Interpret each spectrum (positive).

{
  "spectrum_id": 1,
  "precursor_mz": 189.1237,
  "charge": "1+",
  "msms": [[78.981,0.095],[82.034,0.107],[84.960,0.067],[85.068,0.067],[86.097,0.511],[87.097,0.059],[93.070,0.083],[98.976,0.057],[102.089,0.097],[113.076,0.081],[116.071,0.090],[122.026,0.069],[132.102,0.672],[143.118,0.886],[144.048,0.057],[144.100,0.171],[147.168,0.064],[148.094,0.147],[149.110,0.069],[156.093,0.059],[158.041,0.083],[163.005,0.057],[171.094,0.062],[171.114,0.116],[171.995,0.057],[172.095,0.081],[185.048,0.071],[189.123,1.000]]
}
Likely formula C8H16N2O3 ([M+H]+, ion C8H17N2O3+). Class: Carboxylic acids and derivatives. Retention 1.4 min.
Annotated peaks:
  189.123: C8H17N2O3+ precursor
  143.118: C7H15N2O+
  132.102: C6H14NO2+
  116.071: C5H10NO2+
  93.070: C7H9+
  86.097: C5H12N+
Ranked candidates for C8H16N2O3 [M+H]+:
  Gly-Leu, CC(C)CC(NC(=O)CN)C(=O)O: 35%
  Gly-Ile, CCC(C)C(NC(=O)CN)C(=O)O: 17%
  not listed: 48%

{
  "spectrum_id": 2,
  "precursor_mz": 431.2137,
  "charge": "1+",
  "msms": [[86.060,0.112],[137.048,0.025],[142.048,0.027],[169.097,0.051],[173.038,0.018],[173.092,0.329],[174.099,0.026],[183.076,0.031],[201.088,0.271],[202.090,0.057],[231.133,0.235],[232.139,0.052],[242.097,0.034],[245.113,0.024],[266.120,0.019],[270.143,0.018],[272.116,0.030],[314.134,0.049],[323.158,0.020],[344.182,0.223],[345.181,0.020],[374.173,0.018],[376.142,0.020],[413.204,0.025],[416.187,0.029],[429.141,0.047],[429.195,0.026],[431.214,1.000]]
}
Likely formula C18H30N4O8 ([M+H]+, ion C18H31N4O8+). Retention 1.4 min.
Annotated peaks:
  431.214: C18H31N4O8+ precursor
  413.204: C18H29N4O7+
  344.182: C15H26N3O6+
  323.158: C11H23N4O7+
  314.134: C13H20N3O6+
  245.113: C10H17N2O5+
  231.133: C10H19N2O4+
  201.088: C8H13N2O4+
  183.076: C8H11N2O3+
  173.092: C7H13N2O3+
  169.097: C8H13N2O2+
  86.060: C4H8NO+
Ranked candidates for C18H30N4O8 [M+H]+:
  CC(C)C(NC(=O)C1CC(O)CN1C(=O)C1CC(O)CN1C(=O)C(N)CO)C(=O)O (in silico): 20%
  not listed: 80%

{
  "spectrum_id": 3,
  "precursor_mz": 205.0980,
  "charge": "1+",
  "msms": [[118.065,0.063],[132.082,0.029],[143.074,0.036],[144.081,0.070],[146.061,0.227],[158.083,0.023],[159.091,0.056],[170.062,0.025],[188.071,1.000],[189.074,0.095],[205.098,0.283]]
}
Tryptophan, C11H12N2O2, [M+H]+, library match (level 2). SMILES NC(Cc1c[nH]c2ccccc12)C(=O)O The spectrum does not separate it from O=C(O)CNCc1c[nH]c2ccccc12. Class: Organoheterocyclic compounds / Indoles and derivatives. Retention 1.7 min.
Annotated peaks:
  205.098: C11H13N2O2+ precursor
  188.071: C11H10NO2+
  159.091: C10H11N2+
  146.061: C9H8NO+
  144.081: C10H10N+
  132.082: C9H10N+
  118.065: C8H8N+

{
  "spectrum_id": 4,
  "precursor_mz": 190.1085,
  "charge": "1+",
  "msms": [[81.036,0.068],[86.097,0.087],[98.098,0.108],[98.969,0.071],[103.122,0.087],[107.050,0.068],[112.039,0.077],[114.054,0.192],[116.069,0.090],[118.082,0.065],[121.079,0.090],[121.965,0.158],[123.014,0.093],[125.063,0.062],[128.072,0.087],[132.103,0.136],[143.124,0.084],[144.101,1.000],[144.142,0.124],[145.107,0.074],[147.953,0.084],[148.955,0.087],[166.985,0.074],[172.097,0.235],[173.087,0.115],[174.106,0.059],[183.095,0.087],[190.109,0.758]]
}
Ion formula C8H16NO4+; adduct and structure open. Class: Carboxylic acids and derivatives. Retention 0.7 min.
Annotated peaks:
  190.109: C8H16NO4+ precursor
  172.097: C8H14NO3+
  144.101: C7H14NO2+
  132.103: C6H14NO2+
  114.054: C5H8NO2+
  112.039: C5H6NO2+
  107.050: C7H7O+
  86.097: C5H12N+

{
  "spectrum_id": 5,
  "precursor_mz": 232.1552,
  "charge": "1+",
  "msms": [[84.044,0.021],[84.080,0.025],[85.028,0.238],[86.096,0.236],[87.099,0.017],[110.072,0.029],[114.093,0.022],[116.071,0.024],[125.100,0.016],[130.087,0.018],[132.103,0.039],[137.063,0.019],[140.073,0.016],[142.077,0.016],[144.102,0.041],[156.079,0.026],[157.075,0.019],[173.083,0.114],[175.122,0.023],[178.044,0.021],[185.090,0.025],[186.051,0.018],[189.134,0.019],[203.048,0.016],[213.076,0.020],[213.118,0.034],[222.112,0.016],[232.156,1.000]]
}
acylcarnitine; CAR 4:0; C11H21NO4; [M+H]+. The spectrum gives chain length, not branching or attachment site. Retention 1.7 min.
Annotated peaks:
  232.156: C11H22NO4+ precursor
  144.102: C7H14NO2+
  132.103: C6H14NO2+
  130.087: C6H12NO2+
  116.071: C5H10NO2+
  86.096: C5H12N+
  85.028: C4H5O2+
  84.044: C4H6NO+

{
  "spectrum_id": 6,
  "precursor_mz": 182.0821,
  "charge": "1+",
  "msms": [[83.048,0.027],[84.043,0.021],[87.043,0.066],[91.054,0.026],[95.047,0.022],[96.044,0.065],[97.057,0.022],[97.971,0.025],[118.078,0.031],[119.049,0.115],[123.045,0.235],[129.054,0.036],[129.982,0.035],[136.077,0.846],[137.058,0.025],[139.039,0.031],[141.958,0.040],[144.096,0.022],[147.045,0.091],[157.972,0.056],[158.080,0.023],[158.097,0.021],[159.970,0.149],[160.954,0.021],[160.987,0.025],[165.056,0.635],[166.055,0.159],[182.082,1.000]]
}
Level 3: C9H11NO3 | [M+H]+ | Tyrosine or isomer | NC(Cc1ccc(O)cc1)C(=O)O. Compound class: Carboxylic acids and derivatives. Retention 0.4 min.
Annotated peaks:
  182.082: C9H12NO3+ precursor
  165.056: C9H9O3+
  147.045: C9H7O2+
  136.077: C8H10NO+
  123.045: C7H7O2+
  119.049: C8H7O+
  91.054: C7H7+

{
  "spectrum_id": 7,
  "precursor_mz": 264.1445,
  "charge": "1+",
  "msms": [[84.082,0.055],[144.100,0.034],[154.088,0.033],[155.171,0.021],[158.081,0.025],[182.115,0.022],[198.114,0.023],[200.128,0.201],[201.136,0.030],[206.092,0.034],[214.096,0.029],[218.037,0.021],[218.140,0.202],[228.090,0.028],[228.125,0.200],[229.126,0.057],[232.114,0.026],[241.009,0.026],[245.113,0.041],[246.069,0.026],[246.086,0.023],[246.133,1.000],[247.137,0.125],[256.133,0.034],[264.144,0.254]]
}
Likely formula C11H21NO6 ([M+H]+, ion C11H22NO6+). Class: Carboxylic acids and derivatives. Retention 1.0 min.
Annotated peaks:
  264.144: C11H22NO6+ precursor
  246.133: C11H20NO5+
  228.125: C11H18NO4+
  218.140: C10H20NO4+
  200.128: C10H18NO3+
  84.082: C5H10N+
Ranked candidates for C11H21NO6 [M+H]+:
  CC(C)CC(NCC(=O)C(O)C(O)CO)C(=O)O: 19%
  CC(C)CC(NCC1(O)OCC(O)C1O)C(=O)O (in silico): 11%
  CCC(C)C(NCC(=O)C(O)C(O)CO)C(=O)O: 4%
  not listed: 66%

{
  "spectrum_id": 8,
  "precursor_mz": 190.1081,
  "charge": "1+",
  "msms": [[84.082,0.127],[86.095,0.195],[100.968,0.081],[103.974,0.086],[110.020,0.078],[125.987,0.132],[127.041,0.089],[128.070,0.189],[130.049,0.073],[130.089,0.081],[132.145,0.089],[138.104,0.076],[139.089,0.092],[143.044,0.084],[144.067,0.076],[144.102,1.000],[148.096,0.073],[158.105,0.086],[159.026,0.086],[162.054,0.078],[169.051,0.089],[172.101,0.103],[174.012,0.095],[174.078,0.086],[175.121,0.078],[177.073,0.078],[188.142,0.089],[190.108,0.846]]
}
Ion formula C8H16NO4+; adduct and structure open. Class: Carboxylic acids and derivatives. Retention 0.7 min.
Annotated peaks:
  190.108: C8H16NO4+ precursor
  144.102: C7H14NO2+
  84.082: C5H10N+

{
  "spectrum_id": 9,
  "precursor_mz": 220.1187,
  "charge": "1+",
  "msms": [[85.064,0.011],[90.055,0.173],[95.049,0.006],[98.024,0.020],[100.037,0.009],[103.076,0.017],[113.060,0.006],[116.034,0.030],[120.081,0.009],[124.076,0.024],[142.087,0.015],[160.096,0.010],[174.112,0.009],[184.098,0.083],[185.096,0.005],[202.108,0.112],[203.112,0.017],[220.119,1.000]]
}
[M+H]+, C9H17NO5, CC(C)(CO)C(O)C(=O)NCCC(=O)O, pantothenic acid [level 2]. Compound class: Organooxygen compounds. Retention 1.6 min.
Annotated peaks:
  220.119: C9H18NO5+ precursor
  202.108: C9H16NO4+
  184.098: C9H14NO3+
  174.112: C8H16NO3+
  142.087: C7H12NO2+
  124.076: C7H10NO+
  116.034: C4H6NO3+ (*C(=O)NCCC(=O)O)
  113.060: C6H9O2+
  103.076: C5H11O2+ (*C(O)C(C)(C)CO)
  98.024: C4H4NO2+
  95.049: C6H7O+
  90.055: C3H8NO2+
  85.064: C5H9O+

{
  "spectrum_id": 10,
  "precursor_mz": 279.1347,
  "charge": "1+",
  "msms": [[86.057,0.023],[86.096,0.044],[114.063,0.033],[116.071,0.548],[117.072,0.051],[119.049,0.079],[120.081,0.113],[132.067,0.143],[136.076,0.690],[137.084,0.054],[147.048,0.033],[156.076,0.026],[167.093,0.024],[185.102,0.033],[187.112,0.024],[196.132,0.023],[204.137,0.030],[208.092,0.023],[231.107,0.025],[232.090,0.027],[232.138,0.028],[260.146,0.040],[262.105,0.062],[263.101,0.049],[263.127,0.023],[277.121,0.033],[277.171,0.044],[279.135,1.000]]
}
Level 3: C14H18N2O4 | [M+H]+ | tyrosyl-proline or isomer | NC(Cc1ccc(O)cc1)C(=O)N1CCCC1C(=O)O. Compound class: Organic acids and derivatives > Carboxylic acids and derivatives. Retention 1.7 min.
Annotated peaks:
  279.135: C14H19N2O4+ precursor
  136.076: C8H10NO+
  132.067: C5H10NO3+
  120.081: C8H10N+
  119.049: C8H7O+
  116.071: C5H10NO2+
  86.096: C5H12N+

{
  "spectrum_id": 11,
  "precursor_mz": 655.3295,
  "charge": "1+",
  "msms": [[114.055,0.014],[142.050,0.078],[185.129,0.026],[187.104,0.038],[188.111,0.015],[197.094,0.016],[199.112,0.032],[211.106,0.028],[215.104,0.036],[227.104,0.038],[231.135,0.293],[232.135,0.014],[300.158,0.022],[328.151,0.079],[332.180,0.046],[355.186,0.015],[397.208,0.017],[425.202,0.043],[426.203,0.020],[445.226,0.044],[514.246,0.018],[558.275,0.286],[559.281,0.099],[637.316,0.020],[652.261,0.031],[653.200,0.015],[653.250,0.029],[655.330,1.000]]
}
Likely formula C29H46N6O11 ([M+H]+, ion C29H47N6O11+). Class: Carboxylic acids and derivatives. Retention 1.7 min.
Annotated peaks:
  655.330: C29H47N6O11+ precursor
  637.316: C29H45N6O10+
  558.275: C24H40N5O10+
  328.151: C14H22N3O6+
  232.135: C14H18NO2+
  199.112: C14H15O+
  185.129: C9H17N2O2+
  142.050: C6H8NO3+
  114.055: C5H8NO2+
Ranked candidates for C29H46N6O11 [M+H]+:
  CC(C)C(NC(=O)C1CC(O)CN1C(=O)C(NC(=O)C1CC(O)CN1C(=O)C1CC(O)CN1C(=O)C1CCCN1)C(C)O)C(=O)O (in silico): 16%
  not listed: 84%

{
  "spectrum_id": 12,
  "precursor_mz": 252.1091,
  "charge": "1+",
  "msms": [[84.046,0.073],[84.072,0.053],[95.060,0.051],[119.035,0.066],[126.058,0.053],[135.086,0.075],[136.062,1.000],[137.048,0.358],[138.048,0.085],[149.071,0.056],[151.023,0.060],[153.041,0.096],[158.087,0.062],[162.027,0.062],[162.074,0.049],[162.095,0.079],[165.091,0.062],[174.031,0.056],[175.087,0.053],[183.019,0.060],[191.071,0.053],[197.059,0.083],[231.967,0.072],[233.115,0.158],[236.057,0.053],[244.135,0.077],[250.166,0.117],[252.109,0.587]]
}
Likely formula C10H13N5O3 ([M+H]+, ion C10H14N5O3+). Class: Imidazopyrimidines. Retention 0.5 min.
Annotated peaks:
  252.109: C10H14N5O3+ precursor
  153.041: C5H5N4O2+
  149.071: C8H9N2O+
  137.048: C7H7NO2+•
  136.062: C5H6N5+
  119.035: C5H3N4+
  95.060: C5H7N2+
Ranked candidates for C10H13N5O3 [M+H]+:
  cordycepin, Nc1ncnc2c1ncn2C1OC(CO)CC1O: 12%
  5'-deoxyadenosine, CC1OC(n2cnc3c(N)ncnc32)C(O)C1O: 5%
  Oxetanocin A, Nc1ncnc2c1ncn2C1OC(CO)C1CO: 3%
  not listed: 80%

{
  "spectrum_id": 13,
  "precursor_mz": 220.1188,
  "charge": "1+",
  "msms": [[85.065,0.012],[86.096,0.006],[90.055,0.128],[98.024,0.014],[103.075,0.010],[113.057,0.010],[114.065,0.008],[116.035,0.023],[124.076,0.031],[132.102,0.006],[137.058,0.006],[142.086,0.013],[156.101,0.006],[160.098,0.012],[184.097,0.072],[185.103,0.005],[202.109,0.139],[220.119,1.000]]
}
Level 2: pantothenic acid | C9H17NO5 | [M+H]+ | CC(C)(CO)C(O)C(=O)NCCC(=O)O. Class: Organooxygen compounds. Retention 1.7 min.
Annotated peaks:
  220.119: C9H18NO5+ precursor
  202.109: C9H16NO4+
  184.097: C9H14NO3+
  160.098: C7H14NO3+ (*CNC(=O)C(O)C(C)(C)CO)
  156.101: C8H14NO2+
  142.086: C7H12NO2+
  124.076: C7H10NO+
  116.035: C4H6NO3+ (*C(=O)NCCC(=O)O)
  103.075: C5H11O2+ (*C(O)C(C)(C)CO)
  98.024: C4H4NO2+
  90.055: C3H8NO2+
  85.065: C5H9O+

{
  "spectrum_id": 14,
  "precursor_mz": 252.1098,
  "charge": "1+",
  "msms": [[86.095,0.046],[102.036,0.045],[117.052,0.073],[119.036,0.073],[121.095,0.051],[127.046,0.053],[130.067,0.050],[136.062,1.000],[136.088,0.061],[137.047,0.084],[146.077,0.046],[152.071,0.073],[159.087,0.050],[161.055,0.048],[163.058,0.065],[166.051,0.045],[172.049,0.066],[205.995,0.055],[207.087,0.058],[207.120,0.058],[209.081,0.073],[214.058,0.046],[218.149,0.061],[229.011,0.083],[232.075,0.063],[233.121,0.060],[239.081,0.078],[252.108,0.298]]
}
Likely formula C10H13N5O3 ([M+H]+, ion C10H14N5O3+). Class: Imidazopyrimidines. Retention 0.6 min.
Annotated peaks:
  252.108: C10H14N5O3+ precursor
  166.051: C8H8NO3+
  152.071: C8H10NO2+
  136.088: C7H10N3+
  136.062: C5H6N5+
Ranked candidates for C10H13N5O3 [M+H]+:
  cordycepin, Nc1ncnc2c1ncn2C1OC(CO)CC1O: 7%
  5'-deoxyadenosine, CC1OC(n2cnc3c(N)ncnc32)C(O)C1O: 4%
  Oxetanocin A, Nc1ncnc2c1ncn2C1OC(CO)C1CO: 3%
  not listed: 86%

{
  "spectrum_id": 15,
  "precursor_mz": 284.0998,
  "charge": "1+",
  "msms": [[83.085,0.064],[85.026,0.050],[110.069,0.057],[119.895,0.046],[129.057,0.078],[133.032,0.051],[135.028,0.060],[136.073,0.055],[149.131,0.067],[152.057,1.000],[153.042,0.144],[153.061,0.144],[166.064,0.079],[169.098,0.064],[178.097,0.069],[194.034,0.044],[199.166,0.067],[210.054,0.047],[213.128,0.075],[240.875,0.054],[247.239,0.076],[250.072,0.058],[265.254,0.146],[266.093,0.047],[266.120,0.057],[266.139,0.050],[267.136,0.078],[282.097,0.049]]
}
Likely formula C10H13N5O5 ([M+H]+, ion C10H14N5O5+). Class: Purine nucleosides. Retention 1.1 min.
Annotated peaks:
  178.097: C9H12N3O+
  169.098: C8H13N2O2+
  153.042: C5H5N4O2+
  152.057: C5H6N5O+
  136.073: C3H10N3O3+
  83.085: C6H11+
Ranked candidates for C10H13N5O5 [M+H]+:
  Guanosine, Nc1nc2c(ncn2C2OC(CO)C(O)C2O)c(=O)[nH]1: 7%
  Nc1c2ncn(C3OC(CO)C(O)C3O)c2nc[n+]1[O-]: 6%
  Crotonoside, Nc1nc(O)nc2c1ncn2C1OC(CO)C(O)C1O: 3%
  not listed: 84%

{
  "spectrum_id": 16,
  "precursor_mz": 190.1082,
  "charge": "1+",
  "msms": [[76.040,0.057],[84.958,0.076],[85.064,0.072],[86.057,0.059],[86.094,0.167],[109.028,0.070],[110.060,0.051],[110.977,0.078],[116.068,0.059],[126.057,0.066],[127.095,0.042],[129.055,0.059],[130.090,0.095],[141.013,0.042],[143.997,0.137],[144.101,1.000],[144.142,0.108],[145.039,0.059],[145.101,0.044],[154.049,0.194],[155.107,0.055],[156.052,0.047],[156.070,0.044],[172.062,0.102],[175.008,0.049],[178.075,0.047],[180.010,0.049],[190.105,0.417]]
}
Ion formula C8H16NO4+; adduct and structure open. Class: Carboxylic acids and derivatives. Retention 0.7 min.
Annotated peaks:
  144.101: C7H14NO2+
  129.055: C6H9O3+
  110.060: C6H8NO+
  109.028: C6H5O2+
  85.064: C5H9O+
  76.040: C2H6NO2+

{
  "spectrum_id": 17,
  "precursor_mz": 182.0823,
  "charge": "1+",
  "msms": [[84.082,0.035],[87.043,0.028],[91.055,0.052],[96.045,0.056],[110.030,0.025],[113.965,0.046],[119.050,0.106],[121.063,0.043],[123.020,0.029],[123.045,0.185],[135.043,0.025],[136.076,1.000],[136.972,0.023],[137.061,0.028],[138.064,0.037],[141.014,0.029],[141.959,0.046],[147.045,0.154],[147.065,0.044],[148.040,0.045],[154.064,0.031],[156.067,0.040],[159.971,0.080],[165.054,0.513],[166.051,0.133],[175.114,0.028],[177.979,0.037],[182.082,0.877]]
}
C9H11NO3, [M+H]+: Tyrosine or an isomer (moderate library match). c1(O)ccc(CC(N)C(=O)O)cc1. Compound class: Organic acids and derivatives / Carboxylic acids and derivatives. Retention 0.4 min.
Annotated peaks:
  182.082: C9H12NO3+ precursor
  165.054: C9H9O3+
  147.045: C9H7O2+
  137.061: C8H9O2+
  136.076: C8H10NO+
  123.045: C7H7O2+
  119.050: C8H7O+
  91.055: C7H7+

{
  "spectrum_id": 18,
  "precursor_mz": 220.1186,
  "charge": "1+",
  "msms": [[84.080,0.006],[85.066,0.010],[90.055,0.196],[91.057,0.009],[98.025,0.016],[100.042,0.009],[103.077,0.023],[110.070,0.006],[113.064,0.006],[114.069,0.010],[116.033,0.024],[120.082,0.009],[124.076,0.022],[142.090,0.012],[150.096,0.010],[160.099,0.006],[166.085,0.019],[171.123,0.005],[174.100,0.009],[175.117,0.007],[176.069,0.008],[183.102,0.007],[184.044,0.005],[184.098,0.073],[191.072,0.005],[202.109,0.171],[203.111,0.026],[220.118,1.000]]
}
Level 2: pantothenic acid | C9H17NO5 | [M+H]+ | O=C(O)CCNC(=O)C(O)C(C)(C)CO. Belongs to Organooxygen compounds. Retention 1.6 min.
Annotated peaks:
  220.118: C9H18NO5+ precursor
  184.098: C9H14NO3+
  124.076: C7H10NO+
  103.077: C5H11O2+ (*C(O)C(C)(C)CO)
  90.055: C3H8NO2+
  85.066: C5H9O+

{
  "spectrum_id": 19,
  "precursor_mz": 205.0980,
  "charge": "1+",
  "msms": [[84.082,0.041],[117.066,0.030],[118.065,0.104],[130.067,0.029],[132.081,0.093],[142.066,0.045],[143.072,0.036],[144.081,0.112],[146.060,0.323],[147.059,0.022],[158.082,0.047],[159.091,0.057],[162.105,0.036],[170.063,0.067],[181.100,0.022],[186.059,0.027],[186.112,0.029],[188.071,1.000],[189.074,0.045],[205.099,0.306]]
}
[M+H]+ of C11H12N2O2. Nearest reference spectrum Tryptophan, NC(Cc1c[nH]c2ccccc12)C(=O)O; the fit is partial, so an isomer is as likely. Ambiguous: O=C(O)CNCc1c[nH]c2ccccc12 fits too. (Organoheterocyclic compounds / Indoles and derivatives). Retention 1.7 min.
Annotated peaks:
  205.099: C11H13N2O2+ precursor
  188.071: C11H10NO2+
  146.060: C9H8NO+
  144.081: C10H10N+
  142.066: C10H8N+
  132.081: C9H10N+
  118.065: C8H8N+
  117.066: C4H9N2O2+

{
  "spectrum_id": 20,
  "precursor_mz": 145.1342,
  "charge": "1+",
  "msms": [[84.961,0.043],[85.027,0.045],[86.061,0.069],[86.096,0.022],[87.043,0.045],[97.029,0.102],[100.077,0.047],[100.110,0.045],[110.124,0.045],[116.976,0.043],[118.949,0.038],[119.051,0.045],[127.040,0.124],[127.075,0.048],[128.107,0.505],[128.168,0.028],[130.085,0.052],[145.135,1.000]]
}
Likely formula C7H16N2O ([M+H]+, ion C7H17N2O+). Retention 0.5 min.
Annotated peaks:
  145.135: C7H17N2O+ precursor
  128.107: C7H14NO+
  100.077: C5H10NO+
  86.096: C5H12N+
  86.061: C4H8NO+
Ranked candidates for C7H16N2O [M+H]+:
  4-amino-N-propylbutanamide, CCCNC(=O)CCCN: 12%
  N-(3-aminopropyl)butanamide, CCCC(=O)NCCCN (in silico): 4%
  N-(4-aminobutyl)propanamide, CCC(=O)NCCCCN (in silico): 3%
  not listed: 81%

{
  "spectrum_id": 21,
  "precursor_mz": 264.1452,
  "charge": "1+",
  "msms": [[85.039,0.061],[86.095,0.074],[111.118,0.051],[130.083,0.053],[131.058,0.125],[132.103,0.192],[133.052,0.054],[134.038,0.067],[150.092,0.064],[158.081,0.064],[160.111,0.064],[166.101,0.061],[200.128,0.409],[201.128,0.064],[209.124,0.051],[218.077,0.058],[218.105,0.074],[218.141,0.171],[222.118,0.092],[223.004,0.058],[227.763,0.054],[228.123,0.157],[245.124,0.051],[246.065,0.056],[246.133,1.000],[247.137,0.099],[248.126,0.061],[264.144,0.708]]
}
Likely formula C11H21NO6 ([M+H]+, ion C11H22NO6+). Class: Carboxylic acids and derivatives. Retention 0.4 min.
Annotated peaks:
  264.144: C11H22NO6+ precursor
  246.133: C11H20NO5+
  228.123: C11H18NO4+
  218.141: C10H20NO4+
  200.128: C10H18NO3+
  158.081: C7H12NO3+
  150.092: C9H12NO+
  132.103: C6H14NO2+
Ranked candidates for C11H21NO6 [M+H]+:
  CC(C)CC(NCC(=O)C(O)C(O)CO)C(=O)O: 19%
  CC(C)CC(NCC1(O)OCC(O)C1O)C(=O)O (in silico): 11%
  CCC(C)C(NCC(=O)C(O)C(O)CO)C(=O)O: 4%
  not listed: 66%

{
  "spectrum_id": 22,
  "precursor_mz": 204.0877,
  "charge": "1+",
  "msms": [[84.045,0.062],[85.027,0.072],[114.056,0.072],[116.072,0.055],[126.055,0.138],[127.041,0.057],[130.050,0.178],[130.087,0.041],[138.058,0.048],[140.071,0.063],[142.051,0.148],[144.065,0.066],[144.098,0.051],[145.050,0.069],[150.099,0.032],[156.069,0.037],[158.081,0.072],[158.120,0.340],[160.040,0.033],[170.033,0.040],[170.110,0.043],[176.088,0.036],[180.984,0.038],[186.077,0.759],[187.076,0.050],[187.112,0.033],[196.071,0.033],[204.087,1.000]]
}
Ion formula C8H14NO5+; adduct and structure open. Retention 0.4 min.
Annotated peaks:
  204.087: C8H14NO5+ precursor
  186.077: C8H12NO4+
  158.081: C7H12NO3+
  145.050: C6H9O4+
  144.065: C6H10NO3+
  142.051: C6H8NO3+
  140.071: C7H10NO2+
  130.087: C6H12NO2+
  130.050: C5H8NO3+
  126.055: C6H8NO2+
  114.056: C5H8NO2+
  84.045: C4H6NO+

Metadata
Source: Mus musculus
MS platform: maXis
Preparation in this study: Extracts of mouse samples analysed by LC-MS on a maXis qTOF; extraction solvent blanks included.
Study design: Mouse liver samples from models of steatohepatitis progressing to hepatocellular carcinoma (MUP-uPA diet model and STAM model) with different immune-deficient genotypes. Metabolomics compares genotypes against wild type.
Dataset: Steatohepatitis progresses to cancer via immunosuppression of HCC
